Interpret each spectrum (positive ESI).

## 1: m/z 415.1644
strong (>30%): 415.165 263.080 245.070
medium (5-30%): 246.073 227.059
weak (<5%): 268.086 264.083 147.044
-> Unassigned. Elutes at 2.8 min.

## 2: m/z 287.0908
strong (>30%): 287.091 [precursor] 167.034 [C8H7O4+ (loss of C8H8O)] 147.044 [C9H7O2+ (loss of C7H8O3)]
medium (5-30%): 185.044 181.047 168.037 148.047
weak (<5%): 119.049 [C8H7O+ (loss of C8H8O4)]
-> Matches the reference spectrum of Sakuranetin. Formula C16H14O5, ion [M+H]+, structure COc1cc(O)c2c(c1)OC(c1ccc(O)cc1)CC2=O. A positional isomer or stereoisomer could give the same spectrum. (Flavonoids). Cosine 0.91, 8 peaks. Elutes at 2.8 min.

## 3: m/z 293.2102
strong (>30%): 293.211 [precursor] 275.200 [C18H27O2+ (loss of H2O)] 85.065 [C5H9O+] 81.070 [C6H9+]
medium (5-30%): 159.117 [C12H15+ (loss of C6H14O3)] 147.117 [C11H15+ (loss of C7H14O3)] 145.101 [C11H13+ (loss of C7H16O3)] 139.075 [C8H11O2+ (loss of C10H18O)] 133.101 [C10H13+ (loss of C8H16O3)] 131.086 [C10H11+ (loss of C8H18O3)] 119.086 [C9H11+ (loss of C9H18O3)] 111.080 [C7H11O+ (loss of C11H18O2)] 107.086 [C8H11+ (loss of C10H18O3)] 107.049 [C7H7O+ (loss of C11H22O2)] 105.070 [C8H9+ (loss of C10H20O3)] 95.086 [C7H11+ (loss of C11H18O3)] 93.070 [C7H9+] 91.054 [C7H7+] 81.034 [C5H5O+] 79.054 [C6H7+] 69.070 [C5H9+] 67.055 [C5H7+]
-> Composition C18H29O3+; not identified further. Likely class: Fatty Acyls. (p = 1.00). Elutes at 2.8 min.

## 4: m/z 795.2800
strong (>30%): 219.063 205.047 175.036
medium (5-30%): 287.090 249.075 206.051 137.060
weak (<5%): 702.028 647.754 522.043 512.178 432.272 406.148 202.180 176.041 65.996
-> No confident match or formula. Elutes at 2.8 min.

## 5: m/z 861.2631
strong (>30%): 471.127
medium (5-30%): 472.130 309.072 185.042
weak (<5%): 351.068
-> No annotation. Elutes at 2.8 min.

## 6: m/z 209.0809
strong (>30%): 177.055 [C10H9O3+ (loss of CH4O)] 149.060 [C9H9O2+ (loss of C2H4O2)] 84.960 55.018 [C3H3O+ (loss of C8H10O3)]
medium (5-30%): 209.081 [precursor] 181.086 [C10H13O3+ (loss of CO)] 178.058 159.044 [C10H7O2+ (loss of CH6O2)] 150.065 143.997 131.049 [C9H7O+ (loss of C2H6O3)] 125.986 121.065 [C8H9O+ (loss of C3H4O3)] 107.050 [C7H7O+ (loss of C4H6O3)] 106.041 103.054 [C8H7+ (loss of C3H6O4)] 102.970 93.070 [C7H9+ (loss of C4H4O4)]
weak (<5%): 191.106 93.034 [C6H5O+ (loss of C5H8O3)] 91.054 [C7H7+ (loss of C4H6O4)] 81.034 [C5H5O+ (loss of C6H8O3)]
-> Composition C11H13O4+; not identified further. (p = 1.00). Elutes at 2.8 min.

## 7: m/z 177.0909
strong (>30%): 177.091 [precursor] 159.080 [C11H11O+ (loss of H2O)] 149.096 [C10H13O+ (loss of CO)] 149.023 145.029 131.085 [C10H11+ (loss of CH2O2)] 119.049 [C8H7O+ (loss of C3H6O)] 117.070 [C9H9+ (loss of C2H4O2)] 91.054 [C7H7+ (loss of C4H6O2)] 59.050 [C3H7O+ (loss of C8H6O)] 58.066
medium (5-30%): 149.060 [C9H9O2+ (loss of C2H4)] 146.961 145.064 [C10H9O+ (loss of CH4O)] 143.036 135.946 128.951 125.003 121.065 [C8H9O+ (loss of C3H4O)] 105.070 [C8H9+ (loss of C3H4O2)] 93.070 [C7H9+ (loss of C4H4O2)] 56.965
-> Composition C11H13O2+; not identified further. (p = 1.00). Elutes at 2.9 min.

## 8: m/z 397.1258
strong (>30%): 397.127 [precursor] 202.060 [C10H11NaO3+•]
medium (5-30%): 379.112 367.118 [C19H20NaO6+ (loss of CH2O)] 229.075 203.064 201.052 [C10H10NaO3+ (loss of C10H12O4)] 187.037 [C9H8NaO3+]
weak (<5%): 363.182 218.055 137.060 [C8H9O2+] 105.034 [C7H5O+]
-> Likely formula C20H22O7 ([M+Na]+, ion C20H22NaO7+). (p = 0.92). Elutes at 2.9 min.
Candidates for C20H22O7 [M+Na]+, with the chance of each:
- COc1cc(C(=O)C(CO)Oc2ccc(C=CCO)cc2OC)ccc1O (in silico), p=0.20
- none of these, p=0.80

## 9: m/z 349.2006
strong (>30%): 349.200 [precursor] 331.190 [C20H27O4+ (loss of H2O)] 243.174 [C17H23O+ (loss of C3H6O4)] 121.065 [C8H9O+]
medium (5-30%): 332.192 303.194 [C19H27O3+ (loss of CH2O2)] 289.178 [C18H25O3+ (loss of C2H4O2)] 286.189 285.184 [C19H25O2+ (loss of CH2O2 + H2O)] 267.174 [C19H23O+ (loss of CH6O4)] 244.177 241.159 [C17H21O+ (loss of C3H8O4)] 225.164 [C17H21+ (loss of C3H8O5)] 161.096 [C11H13O+ (loss of C9H16O4)] 149.096 [C10H13O+] 147.081 [C10H11O+] 135.080 [C9H11O+] 121.101 [C9H13+] 109.101 [C8H13+] 107.085 [C8H11+] 95.086 [C7H11+] 81.070 [C6H9+]
-> Composition C20H29O5+; not identified further. (p = 1.00). Elutes at 2.9 min.

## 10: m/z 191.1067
strong (>30%): 191.107 [precursor] 173.096 [C12H13O+ (loss of H2O)] 167.977 163.112 [C11H15O+ (loss of CO)] 145.101 [C11H13+ (loss of CH2O2)]
medium (5-30%): 164.116 163.075 [C10H11O2+ (loss of C2H4)] 149.096 [C10H13O+ (loss of C2H2O)] 147.117 [C11H15+ (loss of CO2)] 139.982 135.117 [C10H15+ (loss of C2O2)] 131.086 [C10H11+ (loss of C2H4O2)] 121.101 [C9H13+ (loss of C3H2O2)] 119.086 [C9H11+ (loss of C3H4O2)] 116.966 109.101 [C8H13+ (loss of C4H2O2)] 107.086 [C8H11+ (loss of C4H4O2)] 105.070 [C8H9+ (loss of C4H6O2)] 93.070 [C7H9+ (loss of C5H6O2)] 91.054 [C7H7+ (loss of C5H8O2)] 81.070 [C6H9+ (loss of C6H6O2)] 67.055 [C5H7+ (loss of C7H8O2)]
-> Composition C12H15O2+; not identified further. (p = 1.00). Elutes at 3.0 min.

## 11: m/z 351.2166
strong (>30%): 351.215 [precursor] 333.206 [C20H29O4+ (loss of H2O)] 315.195 [C20H27O3+ (loss of 2 H2O)] 287.200 [C19H27O2+ (loss of CH2O2 + H2O)] 277.143 [C16H21O4+ (loss of C4H10O)] 269.190 [C19H25O+ (loss of CH6O4)] 245.154 [C16H21O2+ (loss of C4H10O3)] 231.138 [C15H19O2+ (loss of C5H12O3)] 217.159 [C15H21O+ (loss of C5H10O4)] 199.148 [C15H19+ (loss of C5H12O5)]
medium (5-30%): 334.209 333.169 287.164 [C18H23O3+ (loss of C2H8O2)] 232.142 213.128 203.143 [C14H19O+ (loss of C6H12O4)] 185.132 [C14H17+ (loss of C6H14O5)] 147.080 [C10H11O+] 109.102 [C8H13+] 107.085 [C8H11+] 95.086 [C7H11+] 71.050 [C4H7O+]
-> Composition C20H31O5+; not identified further. (p = 1.00). Elutes at 3.2 min.

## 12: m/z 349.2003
strong (>30%): 349.199 [precursor] 331.190 [C20H27O4+ (loss of H2O)] 285.185 [C19H25O2+ (loss of CH2O2 + H2O)] 161.060 [C10H9O2+ (loss of C10H20O3)]
medium (5-30%): 313.180 [C20H25O3+ (loss of 2 H2O)] 303.195 [C19H27O3+ (loss of CH2O2)] 289.143 [C17H21O4+ (loss of C3H8O)] 267.175 [C19H23O+ (loss of CH6O4)] 257.190 [C18H25O+ (loss of C2H4O4)] 243.175 [C17H23O+ (loss of C3H6O4)] 243.138 [C16H19O2+ (loss of C4H10O3)] 239.181 [C18H23+ (loss of C2H6O5)] 225.164 [C17H21+ (loss of C3H8O5)] 163.076 [C10H11O2+ (loss of C10H18O3)] 159.117 [C12H15+ (loss of C8H14O5)] 135.080 [C9H11O+] 121.101 [C9H13+] 109.101 [C8H13+] 107.086 [C8H11+] 105.070 [C8H9+] 95.085 [C7H11+] 81.070 [C6H9+]
-> Composition C20H29O5+; not identified further. (p = 1.00). Elutes at 3.2 min.

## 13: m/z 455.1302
strong (>30%): 455.131 [precursor]
medium (5-30%): 187.037 [C9H8NaO3+] 185.042 [C6H10NaO5+] 147.044 [C9H7O2+] 137.060 [C8H9O2+] 129.031 [C7H6NaO+] 107.049 [C7H7O+]
weak (<5%): 415.134 411.142 [C21H24NaO7+ (loss of CO2)] 298.225 295.122 291.085 278.146 237.946 167.071 [C9H11O3+] 153.091 [C9H13O2+] 109.101 [C8H13+] 97.065 [C6H9O+] 85.029 [C4H5O2+] 84.016 72.058 71.050 [C4H7O+]
-> Likely formula C22H24O9 ([M+Na]+, ion C22H24NaO9+). (p = 0.95). Elutes at 3.2 min.
Candidates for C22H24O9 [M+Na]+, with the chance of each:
- Populoside b, O=C(C=Cc1ccc(O)cc1)OCc1ccccc1OC1OC(CO)C(O)C(O)C1O, p=0.38
- none of these, p=0.62

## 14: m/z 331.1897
strong (>30%): 331.190 [precursor] 285.184 [C19H25O2+ (loss of CH2O2)]
medium (5-30%): 313.179 [C20H25O3+ (loss of H2O)] 286.188 285.075 268.177 267.174 [C19H23O+ (loss of CH2O2 + H2O)] 257.189 [C18H25O+ (loss of C2H2O3)] 245.154 [C16H21O2+ (loss of C4H6O2)] 243.174 [C17H23O+ (loss of C3H4O3)] 239.179 [C18H23+ (loss of C2H4O4)] 227.143 [C16H19O+ (loss of C4H8O3)] 211.113 [C15H15O+ (loss of C5H12O3)] 203.107 [C13H15O2+ (loss of C7H12O2)] 177.092 [C11H13O2+ (loss of C9H14O2)] 163.075 [C10H11O2+ (loss of C10H16O2)] 149.060 [C9H9O2+ (loss of C11H18O2)] 147.081 [C10H11O+ (loss of C10H16O3)] 137.060 [C8H9O2+ (loss of C12H18O2)] 133.101 [C10H13+ (loss of C10H14O4)] 107.085 [C8H11+] 95.086 [C7H11+]
-> Composition C20H27O4+; not identified further. (p = 1.00). Elutes at 3.2 min.

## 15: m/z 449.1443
strong (>30%): 287.091 [C16H15O5+ (loss of C6H10O5)] 167.034 [C8H7O4+]
medium (5-30%): 288.094 147.044 [C9H7O2+]
weak (<5%): 85.029
-> Likely formula C22H24O10 ([M+H]+, ion C22H25O10+). Likely class: Flavonoids. (p = 1.00). Elutes at 3.3 min.
Candidates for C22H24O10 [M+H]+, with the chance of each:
- Sakuranin, COc1cc2c(c(OC3OC(CO)C(O)C(O)C3O)c1)C(=O)CC(c1ccc(O)cc1)O2, p=0.19
- COc1cc(O)c2c(c1)OC(c1ccc(OC3OC(CO)C(O)C(O)C3O)cc1)CC2=O, p=0.12
- none of these, p=0.69

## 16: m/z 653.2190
strong (>30%): 205.047 [C9H10NaO4+]
medium (5-30%): 653.220 [precursor] 429.151 [C21H26NaO8+] 415.138 230.055 [C11H11NaO4+•] 206.051 175.037 [C8H8NaO3+] 167.071 [C9H11O3+] 137.060 [C8H9O2+]
weak (<5%): 456.142 426.124 232.070 218.055 211.060 191.070 [C11H11O3+] 183.065
-> Likely formula C32H38O13 ([M+Na]+, ion C32H38NaO13+). Likely class: Furanoid lignans. (p = 0.97). Elutes at 3.3 min.

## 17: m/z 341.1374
strong (>30%): 323.127 [C20H19O4+ (loss of H2O)] 291.101 [C19H15O3+ (loss of CH6O2)] 271.096 [C16H15O4+ (loss of C4H6O)] 270.088 [C16H14O4+•] 187.075 [C12H11O2+ (loss of C8H10O3)] 137.060 [C8H9O2+]
medium (5-30%): 341.138 [precursor] 324.131 311.127 [C19H19O4+ (loss of CH2O)] 308.103 292.106 283.096 [C17H15O4+ (loss of C3H6O)] 279.101 [C18H15O3+ (loss of C2H6O2)] 276.078 263.106 [C18H15O2+ (loss of C2H6O3)] 239.071 [C15H11O3+ (loss of C5H10O2)] 231.081 [C17H11O+ (loss of C3H10O4)] 217.086 [C13H13O3+ (loss of C7H8O2)] 211.075 [C14H11O2+ (loss of C6H10O3)] 189.091 [C12H13O2+ (loss of C8H8O3)] 175.075 [C11H11O2+ (loss of C9H10O3)] 138.063
-> Composition C20H21O5+; not identified further. Likely class: Furanoid lignans. (p = 1.00). Elutes at 3.3 min.

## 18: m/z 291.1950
strong (>30%): 291.195 [precursor] 273.185 [C18H25O2+ (loss of H2O)] 257.138 245.154 [C16H21O2+ (loss of C2H6O)] 227.143 [C16H19O+ (loss of C2H8O2)] 163.075 [C10H11O2+ (loss of C8H16O)] 149.060 [C9H9O2+ (loss of C9H18O)] 123.044 [C7H7O2+ (loss of C11H20O)] 109.101 [C8H13+ (loss of C10H14O3)]
medium (5-30%): 246.158 217.158 [C15H21O+ (loss of C3H6O2)] 199.148 [C15H19+ (loss of C3H8O3)] 145.101 [C11H13+ (loss of C7H14O3)] 135.117 [C10H15+ (loss of C8H12O3)] 135.081 [C9H11O+ (loss of C9H16O2)] 121.101 [C9H13+ (loss of C9H14O3)] 119.086 [C9H11+ (loss of C9H16O3)] 107.086 [C8H11+ (loss of C10H16O3)] 95.086 [C7H11+ (loss of C11H16O3)] 93.070 [C7H9+ (loss of C11H18O3)] 81.070 [C6H9+] 67.055 [C5H7+]
-> Composition C18H27O3+; not identified further. (p = 1.00). Elutes at 3.4 min.

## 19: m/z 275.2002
strong (>30%): 275.200 [precursor] 229.159 [C16H21O+ (loss of C2H6O)] 223.169 [C14H23O2+ (loss of C4H4)] 147.081 [C10H11O+ (loss of C8H16O)] 133.101 [C10H13+ (loss of C8H14O2)] 107.049 [C7H7O+ (loss of C11H20O)] 105.070 [C8H9+ (loss of C10H18O2)] 95.086 [C7H11+ (loss of C11H16O2)]
medium (5-30%): 205.159 [C14H21O+ (loss of C4H6O)] 147.117 [C11H15+ (loss of C7H12O2)] 145.101 [C11H13+ (loss of C7H14O2)] 139.112 [C9H15O+ (loss of C9H12O)] 135.117 [C10H15+ (loss of C8H12O2)] 131.085 [C10H11+ (loss of C8H16O2)] 121.102 [C9H13+ (loss of C9H14O2)] 119.086 [C9H11+ (loss of C9H16O2)] 109.101 [C8H13+ (loss of C10H14O2)] 107.086 [C8H11+ (loss of C10H16O2)] 99.081 [C6H11O+ (loss of C12H16O)] 93.070 [C7H9+ (loss of C11H18O2)] 91.054 [C7H7+ (loss of C11H20O2)] 81.070 [C6H9+ (loss of C12H18O2)]
-> Composition C18H27O2+; not identified further. (p = 1.00). Elutes at 3.4 min.

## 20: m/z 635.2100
strong (>30%): 635.208 [precursor] 411.139 410.133 [C21H23NaO7+•] 167.070 [C9H11O3+]
medium (5-30%): 401.124 395.110 392.123 381.130 [C20H22NaO6+] 380.124 377.100 231.063 [C11H12NaO4+] 217.048 [C10H10NaO4+] 209.081 [C11H13O4+] 189.055 [C11H9O3+] 181.086 [C10H13O3+] 177.054 161.059 [C10H9O2+] 149.060 [C9H9O2+] 137.060 [C8H9O2+] 121.029 [C7H5O2+] 107.049 [C7H7O+] 105.034 [C7H5O+]
-> Likely formula C32H36O12 ([M+Na]+, ion C32H36NaO12+). (p = 0.98). Elutes at 3.4 min.
Candidates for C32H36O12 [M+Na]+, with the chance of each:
- COc1cc(C(O)C(CO)Oc2c(OC)cc(C3Oc4c(OC)cc(C=CC=O)cc4C3CO)cc2OC)cc(OC)c1O (in silico), p=0.11
- none of these, p=0.89

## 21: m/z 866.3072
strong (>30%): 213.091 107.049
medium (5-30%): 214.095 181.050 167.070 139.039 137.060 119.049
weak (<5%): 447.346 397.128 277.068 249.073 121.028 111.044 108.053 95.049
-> No annotation. Elutes at 3.4 min.

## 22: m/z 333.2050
strong (>30%): 269.190 [C19H25O+ (loss of CH2O2 + H2O)] 247.169 [C16H23O2+ (loss of C4H6O2)]
medium (5-30%): 333.205 [precursor] 315.195 [C20H27O3+ (loss of H2O)] 293.174 [C17H25O4+ (loss of C3H4)] 287.200 [C19H27O2+ (loss of CH2O2)] 275.164 [C17H23O3+ (loss of C3H6O)] 270.193 251.180 [C19H23+ (loss of CH6O4)] 245.190 [C17H25O+ (loss of C3H4O3)] 229.159 [C16H21O+ (loss of C4H8O3)] 227.180 [C17H23+ (loss of C3H6O4)] 211.148 [C16H19+ (loss of C4H10O4)] 201.164 [C15H21+ (loss of C5H8O4)] 167.070 [C9H11O3+ (loss of C11H18O)] 145.101 [C11H13+ (loss of C9H16O4)] 137.060 [C8H9O2+ (loss of C12H20O2)] 121.065 [C8H9O+] 121.028 [C7H5O2+] 109.101 [C8H13+] 95.086 [C7H11+] 81.070 [C6H9+]
-> Composition C20H29O4+; not identified further. (p = 1.00). Elutes at 3.4 min.

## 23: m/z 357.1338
strong (>30%): 357.131 [precursor] 327.122 [C19H19O5+ (loss of CH2O)] 321.112 [C20H17O4+ (loss of 2 H2O)] 307.096 [C19H15O4+ (loss of CH6O2)] 203.070 [C12H11O3+ (loss of C8H10O3)] 177.055 [C10H9O3+ (loss of C10H12O3)] 165.055 [C9H9O3+ (loss of C11H12O3)] 161.060 [C10H9O2+ (loss of C10H12O4)] 151.039 [C8H7O3+] 137.060 [C8H9O2+]
medium (5-30%): 328.126 309.112 [C19H17O4+ (loss of CH4O2)] 299.128 [C18H19O4+ (loss of C2H2O2)] 295.095 [C18H15O4+ (loss of C2H6O2)] 289.085 [C19H13O3+ (loss of CH8O3)] 279.101 [C18H15O3+ (loss of C2H6O3)] 277.086 [C18H13O3+ (loss of C2H8O3)] 261.091 [C18H13O2+ (loss of C2H8O4)] 215.070 [C13H11O3+ (loss of C7H10O3)] 175.075 [C11H11O2+ (loss of C9H10O4)] 167.071 [C9H11O3+ (loss of C11H10O3)] 107.049 [C7H7O+]
-> Composition C20H21O6+; not identified further. (p = 1.00). Elutes at 3.4 min.

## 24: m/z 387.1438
strong (>30%): 387.141 [precursor] 337.107 [C20H17O5+ (loss of CH6O2)] 305.080 [C19H13O4+ (loss of C2H10O3)] 191.070 [C11H11O3+ (loss of C10H12O4)] 167.070 [C9H11O3+] 137.060 [C8H9O2+]
medium (5-30%): 369.133 [C21H21O6+ (loss of H2O)] 357.134 [C20H21O6+ (loss of CH2O)] 351.123 [C21H19O5+ (loss of 2 H2O)] 339.123 [C20H19O5+ (loss of CH4O2)] 338.111 319.096 [C20H15O4+ (loss of CH8O3)] 307.096 [C19H15O4+ (loss of C2H8O3)] 291.101 [C19H15O3+ (loss of C2H8O4)] 279.101 [C18H15O3+ (loss of C3H8O4)] 203.070 [C12H11O3+ (loss of C9H12O4)] 195.065 [C10H11O4+ (loss of C11H12O3)] 190.060 181.050 [C9H9O4+] 151.039 [C8H7O3+] 131.049 [C9H7O+] 107.049 [C7H7O+]
-> Composition C21H23O7+; not identified further. (p = 1.00). Elutes at 3.5 min.

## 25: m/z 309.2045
strong (>30%): 309.205 [precursor] 292.167 291.195 [C18H27O3+ (loss of H2O)] 273.185 [C18H25O2+ (loss of 2 H2O)] 245.190 [C17H25O+ (loss of CH2O2 + H2O)] 151.075 [C9H11O2+ (loss of C9H18O2)] 147.117 [C11H15+ (loss of C7H14O4)] 139.075 [C8H11O2+ (loss of C10H18O2)] 138.068 131.086 [C10H11+ (loss of C8H18O4)] 123.081 [C8H11O+ (loss of C10H18O3)] 119.086 [C9H11+ (loss of C9H18O4)] 111.081 [C7H11O+ (loss of C11H18O3)] 109.101 [C8H13+] 107.086 [C8H11+] 105.070 [C8H9+] 95.086 [C7H11+] 93.070 [C7H9+] 81.070 [C6H9+] 79.054 [C6H7+] 69.070 [C5H9+] 67.055 [C5H7+]
-> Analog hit: FA 18:2;O3 | [M+H-2H2O]+ | delta +15.9949 | +O. That gives C18H29O4+. Treat the relationship as a lead only. Elutes at 3.5 min.

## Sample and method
Instrument: Q Exactive
Material: bedding
Run type: medium control
Project: ONR RatStudy
